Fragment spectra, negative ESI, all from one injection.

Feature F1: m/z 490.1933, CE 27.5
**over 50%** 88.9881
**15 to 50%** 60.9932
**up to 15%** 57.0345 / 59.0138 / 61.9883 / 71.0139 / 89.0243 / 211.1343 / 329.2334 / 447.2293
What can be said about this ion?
Best ion formula, uncertain: C21H32NO12-.
Fragment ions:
  m/z 211.1343 C12H19O3-
  m/z 89.0243 C3H5O3-
  m/z 88.9881 C2HO4-
  m/z 71.0139 C3H3O2-
  m/z 60.9932 CHO3-
  m/z 59.0138 C2H3O2-
  m/z 57.0345 C3H5O-

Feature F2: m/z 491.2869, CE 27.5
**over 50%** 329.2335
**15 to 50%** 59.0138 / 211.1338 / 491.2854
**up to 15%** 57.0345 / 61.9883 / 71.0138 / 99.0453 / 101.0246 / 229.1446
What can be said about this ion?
The ion is C24H43O10-. Likely class: Fatty Acyls.
Fragment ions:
  m/z 491.2854 C24H43O10- (precursor)
  m/z 329.2335 C18H33O5-
  m/z 229.1446 C12H21O4-
  m/z 211.1338 C12H19O3-
  m/z 101.0246 C4H5O3-
  m/z 99.0453 C5H7O2-
  m/z 71.0138 C3H3O2-
  m/z 59.0138 C2H3O2-
  m/z 57.0345 C3H5O-

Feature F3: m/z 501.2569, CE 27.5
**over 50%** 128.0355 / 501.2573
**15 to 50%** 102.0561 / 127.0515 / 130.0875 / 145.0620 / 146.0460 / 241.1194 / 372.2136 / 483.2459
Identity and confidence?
Likely formula C22H38N4O9 ([M-H]-, ion C22H37N4O9-). Likely class: Polypeptides.
Fragment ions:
  m/z 501.2573 C22H37N4O9- (precursor)
  m/z 483.2459 C22H35N4O8-
  m/z 372.2136 C17H30N3O6-
  m/z 241.1194 C11H17N2O4-
  m/z 146.0460 C5H8NO4-
  m/z 145.0620 C5H9N2O3-
  m/z 130.0875 C6H12NO2-
  m/z 128.0355 C5H6NO3-
  m/z 127.0515 C5H7N2O2-
  m/z 102.0561 C4H8NO2-

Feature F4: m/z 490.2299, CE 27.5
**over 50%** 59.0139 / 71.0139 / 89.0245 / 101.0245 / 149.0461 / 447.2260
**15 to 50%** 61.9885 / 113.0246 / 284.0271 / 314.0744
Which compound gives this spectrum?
Best ion formula, uncertain: C22H36NO11-.
Fragment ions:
  m/z 447.2260 C21H35O10-
  m/z 314.0744 C9H16NO11-
  m/z 284.0271 C7H10NO11-
  m/z 149.0461 C5H9O5-
  m/z 113.0246 C5H5O3-
  m/z 101.0245 C4H5O3-
  m/z 89.0245 C3H5O3-
  m/z 71.0139 C3H3O2-
  m/z 59.0139 C2H3O2-

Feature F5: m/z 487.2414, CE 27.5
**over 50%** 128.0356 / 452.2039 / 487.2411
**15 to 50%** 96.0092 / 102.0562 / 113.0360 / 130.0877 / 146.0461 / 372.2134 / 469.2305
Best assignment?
Likely formula C21H36N4O9 ([M-H]-, ion C21H35N4O9-). Likely class: Polypeptides.
Fragment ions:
  m/z 487.2411 C21H35N4O9- (precursor)
  m/z 469.2305 C21H33N4O8-
  m/z 452.2039 C21H30N3O8-
  m/z 146.0461 C5H8NO4-
  m/z 130.0877 C6H12NO2-
  m/z 128.0356 C5H6NO3-
  m/z 113.0360 C4H5N2O2-
  m/z 102.0562 C4H8NO2-
  m/z 96.0092 C4H2NO2-

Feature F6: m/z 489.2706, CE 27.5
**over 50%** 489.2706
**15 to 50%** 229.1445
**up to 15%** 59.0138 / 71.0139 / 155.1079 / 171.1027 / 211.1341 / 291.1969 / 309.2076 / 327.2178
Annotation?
Likely formula C24H42O10 ([M-H]-, ion C24H41O10-). Likely class: Fatty Acyls.
Chance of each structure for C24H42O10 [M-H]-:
  CCC=CCC(O)C(C=CC(O)CCCCCCCC(=O)O)OC1OC(CO)C(O)C(O)C1O (in silico), p=0.13
  other, p=0.87
Fragment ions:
  m/z 489.2706 C24H41O10- (precursor)
  m/z 327.2178 C18H31O5-
  m/z 309.2076 C18H29O4-
  m/z 291.1969 C18H27O3-
  m/z 229.1445 C12H21O4-
  m/z 211.1341 C12H19O3-
  m/z 171.1027 C9H15O3-
  m/z 155.1079 C9H15O2-
  m/z 71.0139 C3H3O2-
  m/z 59.0138 C2H3O2-

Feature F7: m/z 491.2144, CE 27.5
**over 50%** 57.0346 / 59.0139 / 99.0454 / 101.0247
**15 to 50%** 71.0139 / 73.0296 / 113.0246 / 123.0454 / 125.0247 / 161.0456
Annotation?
The ion is C22H35O12-.
Fragment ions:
  m/z 161.0456 C6H9O5-
  m/z 125.0247 C6H5O3-
  m/z 123.0454 C7H7O2-
  m/z 113.0246 C5H5O3-
  m/z 101.0247 C4H5O3-
  m/z 99.0454 C5H7O2-
  m/z 73.0296 C3H5O2-
  m/z 71.0139 C3H3O2-
  m/z 59.0139 C2H3O2-
  m/z 57.0346 C3H5O-

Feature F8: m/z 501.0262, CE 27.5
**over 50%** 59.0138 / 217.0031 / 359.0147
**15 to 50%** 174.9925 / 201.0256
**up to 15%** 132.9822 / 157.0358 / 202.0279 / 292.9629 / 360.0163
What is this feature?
No confident match or formula.

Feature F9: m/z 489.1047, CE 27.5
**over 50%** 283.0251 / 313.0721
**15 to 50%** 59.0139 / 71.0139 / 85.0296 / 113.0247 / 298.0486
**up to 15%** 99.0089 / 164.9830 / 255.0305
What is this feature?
Likely formula C23H22O12 ([M-H]-, ion C23H21O12-). Likely class: Flavonoids.
Fragment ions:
  m/z 313.0721 C17H13O6-
  m/z 298.0486 C16H10O6-•
  m/z 113.0247 C5H5O3-
  m/z 99.0089 C4H3O3-
  m/z 85.0296 C4H5O2-
  m/z 71.0139 C3H3O2-
  m/z 59.0139 C2H3O2-

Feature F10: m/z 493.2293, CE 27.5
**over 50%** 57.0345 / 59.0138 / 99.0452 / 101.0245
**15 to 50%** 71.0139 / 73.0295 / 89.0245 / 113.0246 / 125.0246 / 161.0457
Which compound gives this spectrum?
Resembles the [M+HCOO]- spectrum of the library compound (CC12CCC(C(OC3OC(COC4OCC(O)(CO)C4O)C(O)C(O)C3O)C1)C(C)(C)O2, m/z 509.2240); the precursor differs by -O. 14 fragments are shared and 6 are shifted. Likely C21H36O10, observed as [M+HCOO]-. The formula is firmer than the structure.
Fragment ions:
  m/z 161.0457 C6H9O5-
  m/z 125.0246 C6H5O3-
  m/z 113.0246 C5H5O3-
  m/z 101.0245 C4H5O3-
  m/z 99.0452 C5H7O2-
  m/z 89.0245 C3H5O3-
  m/z 73.0295 C3H5O2-
  m/z 71.0139 C3H3O2-
  m/z 59.0138 C2H3O2-
  m/z 57.0345 C3H5O-

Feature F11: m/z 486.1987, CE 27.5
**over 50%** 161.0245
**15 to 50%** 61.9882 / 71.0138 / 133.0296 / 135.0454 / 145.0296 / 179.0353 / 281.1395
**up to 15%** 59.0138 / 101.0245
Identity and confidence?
Best ion formula, uncertain: C22H32NO11-.
Fragment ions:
  m/z 281.1395 C15H21O5-
  m/z 179.0353 C9H7O4-
  m/z 161.0245 C9H5O3-
  m/z 145.0296 C9H5O2-
  m/z 135.0454 C8H7O2-
  m/z 133.0296 C8H5O2-
  m/z 101.0245 C4H5O3-
  m/z 71.0138 C3H3O2-
  m/z 59.0138 C2H3O2-

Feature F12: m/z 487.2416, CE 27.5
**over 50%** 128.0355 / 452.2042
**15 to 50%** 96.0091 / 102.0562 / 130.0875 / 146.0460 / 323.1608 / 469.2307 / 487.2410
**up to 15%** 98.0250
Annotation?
Likely formula C21H36N4O9 ([M-H]-, ion C21H35N4O9-). Likely class: Polypeptides.
Fragment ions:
  m/z 487.2410 C21H35N4O9- (precursor)
  m/z 469.2307 C21H33N4O8-
  m/z 452.2042 C21H30N3O8-
  m/z 146.0460 C5H8NO4-
  m/z 130.0875 C6H12NO2-
  m/z 128.0355 C5H6NO3-
  m/z 102.0562 C4H8NO2-
  m/z 98.0250 C4H4NO2-
  m/z 96.0091 C4H2NO2-

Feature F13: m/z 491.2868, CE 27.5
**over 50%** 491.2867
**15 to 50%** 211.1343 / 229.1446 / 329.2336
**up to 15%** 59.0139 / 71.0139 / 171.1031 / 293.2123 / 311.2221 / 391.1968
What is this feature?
Likely formula C24H44O10 ([M-H]-, ion C24H43O10-). Likely class: Fatty Acyls.
Chance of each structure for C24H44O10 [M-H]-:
  CCCCCC(O)C(C=CC(O)CCCCCCCC(=O)O)OC1OC(CO)C(O)C(O)C1O (in silico), p=0.11
  other, p=0.89
Fragment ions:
  m/z 491.2867 C24H43O10- (precursor)
  m/z 329.2336 C18H33O5-
  m/z 293.2123 C18H29O3-
  m/z 229.1446 C12H21O4-
  m/z 211.1343 C12H19O3-
  m/z 171.1031 C9H15O3-
  m/z 71.0139 C3H3O2-
  m/z 59.0139 C2H3O2-

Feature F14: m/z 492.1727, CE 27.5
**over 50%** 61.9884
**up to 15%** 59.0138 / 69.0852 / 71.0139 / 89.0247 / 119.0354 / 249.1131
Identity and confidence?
Level 4: C20H30NO13-.
Fragment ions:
  m/z 249.1131 C14H17O4-

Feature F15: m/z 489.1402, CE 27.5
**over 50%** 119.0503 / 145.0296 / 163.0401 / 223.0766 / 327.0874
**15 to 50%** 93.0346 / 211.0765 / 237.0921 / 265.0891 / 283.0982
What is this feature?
Likely formula C24H26O11 ([M-H]-, ion C24H25O11-).
Fragment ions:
  m/z 327.0874 C18H15O6-
  m/z 283.0982 C17H15O4-
  m/z 237.0921 C16H13O2-
  m/z 223.0766 C15H11O2-
  m/z 211.0765 C14H11O2-
  m/z 163.0401 C9H7O3-
  m/z 145.0296 C9H5O2-
  m/z 119.0503 C8H7O-
  m/z 93.0346 C6H5O-

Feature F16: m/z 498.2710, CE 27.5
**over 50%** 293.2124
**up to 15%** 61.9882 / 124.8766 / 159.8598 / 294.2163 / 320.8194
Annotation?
No confident match or formula.

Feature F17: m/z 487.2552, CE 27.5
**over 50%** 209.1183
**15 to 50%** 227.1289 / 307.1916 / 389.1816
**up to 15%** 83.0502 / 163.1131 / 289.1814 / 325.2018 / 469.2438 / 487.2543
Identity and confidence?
Likely formula C24H40O10 ([M-H]-, ion C24H39O10-). Likely class: Fatty Acyls.
Fragment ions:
  m/z 487.2543 C24H39O10- (precursor)
  m/z 389.1816 C18H29O9-
  m/z 325.2018 C18H29O5-
  m/z 307.1916 C18H27O4-
  m/z 289.1814 C18H25O3-
  m/z 227.1289 C12H19O4-
  m/z 209.1183 C12H17O3-
  m/z 163.1131 C11H15O-
  m/z 83.0502 C5H7O-

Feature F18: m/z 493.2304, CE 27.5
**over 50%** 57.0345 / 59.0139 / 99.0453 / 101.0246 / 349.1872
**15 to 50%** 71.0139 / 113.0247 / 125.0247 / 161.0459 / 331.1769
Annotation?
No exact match. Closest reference: a known compound, CC12CCC(C(OC3OC(COC4OCC(O)(CO)C4O)C(O)C(O)C3O)C1)C(C)(C)O2 ([M+HCOO]- 509.2240), shifted by -15.9949 (-O). (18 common, 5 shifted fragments) Ion C22H37O12-, neutral C21H36O10. The scaffold is a hypothesis.
Fragment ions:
  m/z 331.1769 C16H27O7-
  m/z 161.0459 C6H9O5-
  m/z 125.0247 C6H5O3-
  m/z 113.0247 C5H5O3-
  m/z 101.0246 C4H5O3-
  m/z 99.0453 C5H7O2-
  m/z 71.0139 C3H3O2-
  m/z 59.0139 C2H3O2-
  m/z 57.0345 C3H5O-

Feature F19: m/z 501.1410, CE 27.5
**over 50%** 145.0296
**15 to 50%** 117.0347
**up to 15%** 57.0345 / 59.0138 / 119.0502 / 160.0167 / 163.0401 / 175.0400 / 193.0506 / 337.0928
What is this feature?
Likely formula C25H26O11 ([M-H]-, ion C25H25O11-).
Fragment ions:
  m/z 337.0928 C16H17O8-
  m/z 193.0506 C10H9O4-
  m/z 175.0400 C10H7O3-
  m/z 163.0401 C9H7O3-
  m/z 145.0296 C9H5O2-
  m/z 119.0502 C8H7O-
  m/z 117.0347 C8H5O-
  m/z 59.0138 C2H3O2-
  m/z 57.0345 C3H5O-

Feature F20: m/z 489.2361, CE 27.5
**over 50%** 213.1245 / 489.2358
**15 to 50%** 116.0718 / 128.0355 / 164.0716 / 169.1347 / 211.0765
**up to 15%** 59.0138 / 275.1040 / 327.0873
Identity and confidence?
Likely formula C24H34N4O7 ([M-H]-, ion C24H33N4O7-). Likely class: Polypeptides.
Chance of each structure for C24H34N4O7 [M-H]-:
  CC(C)C(NC(=O)C1CCCN1C(=O)C(CCC(=O)O)NC(=O)C(N)Cc1ccccc1)C(=O)O (in silico), p=0.19
  other, p=0.81
Fragment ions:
  m/z 489.2358 C24H33N4O7- (precursor)
  m/z 327.0873 C18H15O6-
  m/z 275.1040 C14H15N2O4-
  m/z 213.1245 C10H17N2O3-
  m/z 211.0765 C14H11O2-
  m/z 169.1347 C9H17N2O-
  m/z 164.0716 C9H10NO2-
  m/z 128.0355 C5H6NO3-
  m/z 116.0718 C5H10NO2-
  m/z 59.0138 C2H3O2-

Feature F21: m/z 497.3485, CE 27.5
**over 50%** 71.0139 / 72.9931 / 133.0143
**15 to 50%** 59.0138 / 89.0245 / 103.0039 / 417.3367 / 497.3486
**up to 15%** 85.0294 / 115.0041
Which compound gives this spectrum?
Likely formula C28H50O7 ([M-H]-, ion C28H49O7-).
Fragment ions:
  m/z 497.3486 C28H49O7- (precursor)
  m/z 133.0143 C4H5O5-
  m/z 115.0041 C4H3O4-
  m/z 103.0039 C3H3O4-
  m/z 89.0245 C3H5O3-
  m/z 85.0294 C4H5O2-
  m/z 72.9931 C2HO3-
  m/z 71.0139 C3H3O2-
  m/z 59.0138 C2H3O2-

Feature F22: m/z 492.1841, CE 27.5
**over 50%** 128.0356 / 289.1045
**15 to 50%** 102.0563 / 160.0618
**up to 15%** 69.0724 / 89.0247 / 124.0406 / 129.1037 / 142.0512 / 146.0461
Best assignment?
Likely formula C19H31N3O12 ([M-H]-, ion C19H30N3O12-).
Chance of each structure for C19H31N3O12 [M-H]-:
  CC(=O)NC1C(O)OC(CO)C(O)C1OC(C)C(=O)NC(C)C(=O)NC(CCC(=O)O)C(=O)O, p=0.13
  CC(=O)N(C(C)C(=O)NC(CCC(=O)O)C(=O)O)C1OC(CO)C(O)C(OC(C)C(=O)O)C1N, p=0.05
  other, p=0.82
Fragment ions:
  m/z 289.1045 C11H17N2O7-
  m/z 160.0618 C6H10NO4-
  m/z 146.0461 C5H8NO4-
  m/z 142.0512 C6H8NO3-
  m/z 129.1037 C6H13N2O-
  m/z 128.0356 C5H6NO3-
  m/z 124.0406 C6H6NO2-
  m/z 102.0563 C4H8NO2-
  m/z 89.0247 C3H5O3-

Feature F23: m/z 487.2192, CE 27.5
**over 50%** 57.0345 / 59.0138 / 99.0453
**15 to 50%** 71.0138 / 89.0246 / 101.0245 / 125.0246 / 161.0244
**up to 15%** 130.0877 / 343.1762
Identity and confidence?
Likely formula C23H36O11 ([M-H]-, ion C23H35O11-).
Fragment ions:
  m/z 343.1762 C17H27O7-
  m/z 161.0244 C9H5O3-
  m/z 125.0246 C6H5O3-
  m/z 101.0245 C4H5O3-
  m/z 99.0453 C5H7O2-
  m/z 89.0246 C3H5O3-
  m/z 71.0138 C3H3O2-
  m/z 59.0138 C2H3O2-
  m/z 57.0345 C3H5O-

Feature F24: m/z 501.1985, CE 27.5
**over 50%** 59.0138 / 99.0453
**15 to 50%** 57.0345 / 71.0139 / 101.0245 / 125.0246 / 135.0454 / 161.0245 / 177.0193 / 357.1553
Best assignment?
The ion is C23H33O12-.
Fragment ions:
  m/z 357.1553 C17H25O8-
  m/z 177.0193 C9H5O4-
  m/z 161.0245 C9H5O3-
  m/z 135.0454 C8H7O2-
  m/z 125.0246 C6H5O3-
  m/z 101.0245 C4H5O3-
  m/z 99.0453 C5H7O2-
  m/z 71.0139 C3H3O2-
  m/z 59.0138 C2H3O2-
  m/z 57.0345 C3H5O-

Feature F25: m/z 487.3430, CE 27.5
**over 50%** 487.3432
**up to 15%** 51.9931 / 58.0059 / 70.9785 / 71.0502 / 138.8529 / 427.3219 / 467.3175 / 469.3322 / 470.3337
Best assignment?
The ion is C30H47O5-. Likely class: Prenol lipids.
Fragment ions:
  m/z 487.3432 C30H47O5- (precursor)
  m/z 469.3322 C30H45O4-
  m/z 427.3219 C28H43O3-
  m/z 71.0502 C4H7O-

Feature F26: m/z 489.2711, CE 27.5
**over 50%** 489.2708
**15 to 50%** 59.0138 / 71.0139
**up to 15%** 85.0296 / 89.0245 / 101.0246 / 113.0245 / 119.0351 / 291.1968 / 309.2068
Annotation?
Likely formula C24H42O10 ([M-H]-, ion C24H41O10-). Likely class: Fatty Acyls.
Chance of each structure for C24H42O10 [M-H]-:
  CCC=CCC(OC1OC(CO)C(O)C(O)C1O)C(O)C=CC(O)CCCCCCCC(=O)O (in silico), p=0.12
  other, p=0.88
Fragment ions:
  m/z 489.2708 C24H41O10- (precursor)
  m/z 291.1968 C18H27O3-
  m/z 119.0351 C4H7O4-
  m/z 113.0245 C5H5O3-
  m/z 101.0246 C4H5O3-
  m/z 89.0245 C3H5O3-
  m/z 85.0296 C4H5O2-
  m/z 71.0139 C3H3O2-
  m/z 59.0138 C2H3O2-

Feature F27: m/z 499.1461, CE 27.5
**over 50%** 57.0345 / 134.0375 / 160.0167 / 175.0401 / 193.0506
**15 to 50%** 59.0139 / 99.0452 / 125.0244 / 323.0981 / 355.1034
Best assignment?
Likely formula C22H28O13 ([M-H]-, ion C22H27O13-).
Fragment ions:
  m/z 355.1034 C16H19O9-
  m/z 323.0981 C12H19O10-
  m/z 193.0506 C10H9O4-
  m/z 175.0401 C10H7O3-
  m/z 134.0375 C8H6O2-•
  m/z 125.0244 C6H5O3-
  m/z 99.0452 C5H7O2-
  m/z 59.0139 C2H3O2-
  m/z 57.0345 C3H5O-

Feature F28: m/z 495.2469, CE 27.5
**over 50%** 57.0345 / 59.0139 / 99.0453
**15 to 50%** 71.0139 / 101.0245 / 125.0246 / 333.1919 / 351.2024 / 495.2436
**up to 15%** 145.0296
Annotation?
Likely formula C22H40O12 ([M-H]-, ion C22H39O12-).
Fragment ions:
  m/z 495.2436 C22H39O12- (precursor)
  m/z 351.2024 C16H31O8-
  m/z 333.1919 C16H29O7-
  m/z 145.0296 C9H5O2-
  m/z 125.0246 C6H5O3-
  m/z 101.0245 C4H5O3-
  m/z 99.0453 C5H7O2-
  m/z 71.0139 C3H3O2-
  m/z 59.0139 C2H3O2-
  m/z 57.0345 C3H5O-

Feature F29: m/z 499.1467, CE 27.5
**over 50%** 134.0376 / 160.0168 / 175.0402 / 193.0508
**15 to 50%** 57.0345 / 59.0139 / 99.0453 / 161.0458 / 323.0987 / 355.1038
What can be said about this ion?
The ion is C22H27O13-.
Fragment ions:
  m/z 355.1038 C16H19O9-
  m/z 323.0987 C12H19O10-
  m/z 193.0508 C10H9O4-
  m/z 175.0402 C10H7O3-
  m/z 161.0458 C6H9O5-
  m/z 134.0376 C8H6O2-•
  m/z 99.0453 C5H7O2-
  m/z 59.0139 C2H3O2-
  m/z 57.0345 C3H5O-

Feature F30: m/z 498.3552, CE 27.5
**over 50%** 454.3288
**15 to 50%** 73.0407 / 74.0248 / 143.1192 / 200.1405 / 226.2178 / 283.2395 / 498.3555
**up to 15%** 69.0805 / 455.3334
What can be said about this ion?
Likely formula C26H49N3O6 ([M-H]-, ion C26H48N3O6-).
Fragment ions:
  m/z 498.3555 C26H48N3O6- (precursor)
  m/z 454.3288 C24H44N3O5-
  m/z 283.2395 C16H31N2O2-
  m/z 226.2178 C14H28NO-
  m/z 200.1405 C9H18N3O2-
  m/z 143.1192 C7H15N2O-
  m/z 74.0248 C2H4NO2-
  m/z 73.0407 C2H5N2O-

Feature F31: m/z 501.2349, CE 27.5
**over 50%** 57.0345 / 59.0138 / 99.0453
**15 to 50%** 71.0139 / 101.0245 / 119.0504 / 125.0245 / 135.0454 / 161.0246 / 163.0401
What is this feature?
Likely formula C24H38O11 ([M-H]-, ion C24H37O11-).
Fragment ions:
  m/z 163.0401 C9H7O3-
  m/z 161.0246 C9H5O3-
  m/z 135.0454 C8H7O2-
  m/z 125.0245 C6H5O3-
  m/z 119.0504 C8H7O-
  m/z 101.0245 C4H5O3-
  m/z 99.0453 C5H7O2-
  m/z 71.0139 C3H3O2-
  m/z 59.0138 C2H3O2-
  m/z 57.0345 C3H5O-

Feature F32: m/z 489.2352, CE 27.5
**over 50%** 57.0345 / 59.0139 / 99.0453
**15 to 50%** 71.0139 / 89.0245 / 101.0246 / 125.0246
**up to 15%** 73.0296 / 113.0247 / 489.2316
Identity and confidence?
Likely formula C23H38O11 ([M-H]-, ion C23H37O11-).
Fragment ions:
  m/z 489.2316 C23H37O11- (precursor)
  m/z 125.0246 C6H5O3-
  m/z 113.0247 C5H5O3-
  m/z 101.0246 C4H5O3-
  m/z 99.0453 C5H7O2-
  m/z 89.0245 C3H5O3-
  m/z 73.0296 C3H5O2-
  m/z 71.0139 C3H3O2-
  m/z 59.0139 C2H3O2-
  m/z 57.0345 C3H5O-

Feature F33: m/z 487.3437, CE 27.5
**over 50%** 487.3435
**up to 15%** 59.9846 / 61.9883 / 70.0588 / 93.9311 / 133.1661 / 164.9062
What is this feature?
Unknown.

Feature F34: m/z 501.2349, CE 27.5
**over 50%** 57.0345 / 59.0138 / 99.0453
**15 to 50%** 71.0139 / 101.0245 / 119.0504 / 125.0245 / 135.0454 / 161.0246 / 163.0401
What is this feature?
Likely formula C24H38O11 ([M-H]-, ion C24H37O11-).
Fragment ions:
  m/z 163.0401 C9H7O3-
  m/z 161.0246 C9H5O3-
  m/z 135.0454 C8H7O2-
  m/z 125.0245 C6H5O3-
  m/z 119.0504 C8H7O-
  m/z 101.0245 C4H5O3-
  m/z 99.0453 C5H7O2-
  m/z 71.0139 C3H3O2-
  m/z 59.0138 C2H3O2-
  m/z 57.0345 C3H5O-

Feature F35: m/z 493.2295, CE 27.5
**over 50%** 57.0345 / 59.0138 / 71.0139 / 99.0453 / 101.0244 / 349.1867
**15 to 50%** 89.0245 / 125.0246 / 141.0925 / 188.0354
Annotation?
The ion is C22H37O12-.
Fragment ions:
  m/z 349.1867 C16H29O8-
  m/z 141.0925 C8H13O2-
  m/z 125.0246 C6H5O3-
  m/z 101.0244 C4H5O3-
  m/z 99.0453 C5H7O2-
  m/z 89.0245 C3H5O3-
  m/z 71.0139 C3H3O2-
  m/z 59.0138 C2H3O2-
  m/z 57.0345 C3H5O-

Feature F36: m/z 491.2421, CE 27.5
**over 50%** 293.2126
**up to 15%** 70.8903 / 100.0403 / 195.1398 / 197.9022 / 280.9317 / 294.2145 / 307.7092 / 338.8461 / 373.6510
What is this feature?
No confident match or formula.

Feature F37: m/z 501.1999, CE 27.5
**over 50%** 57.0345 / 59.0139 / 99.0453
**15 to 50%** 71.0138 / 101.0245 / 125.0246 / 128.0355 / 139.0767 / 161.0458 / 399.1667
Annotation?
Likely formula C23H34O12 ([M-H]-, ion C23H33O12-).
Fragment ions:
  m/z 399.1667 C19H27O9-
  m/z 161.0458 C6H9O5-
  m/z 139.0767 C8H11O2-
  m/z 125.0246 C6H5O3-
  m/z 101.0245 C4H5O3-
  m/z 99.0453 C5H7O2-
  m/z 71.0138 C3H3O2-
  m/z 59.0139 C2H3O2-
  m/z 57.0345 C3H5O-

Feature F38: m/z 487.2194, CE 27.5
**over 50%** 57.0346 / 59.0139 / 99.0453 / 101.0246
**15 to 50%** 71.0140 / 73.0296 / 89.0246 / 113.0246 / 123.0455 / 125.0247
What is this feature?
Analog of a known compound (CC(C=CC1(O)C2(C)COC1(C)CC(OC1OC(CO)C(O)C(O)C1O)C2)=CC(=O)O); mass difference +44.0262, +C2H4O. 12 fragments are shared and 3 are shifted. Likely C23H36O11, observed as [M-H]-. The link is tentative.
Fragment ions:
  m/z 125.0247 C6H5O3-
  m/z 113.0246 C5H5O3-
  m/z 101.0246 C4H5O3-
  m/z 99.0453 C5H7O2-
  m/z 89.0246 C3H5O3-
  m/z 73.0296 C3H5O2-
  m/z 71.0140 C3H3O2-
  m/z 59.0139 C2H3O2-
  m/z 57.0346 C3H5O-
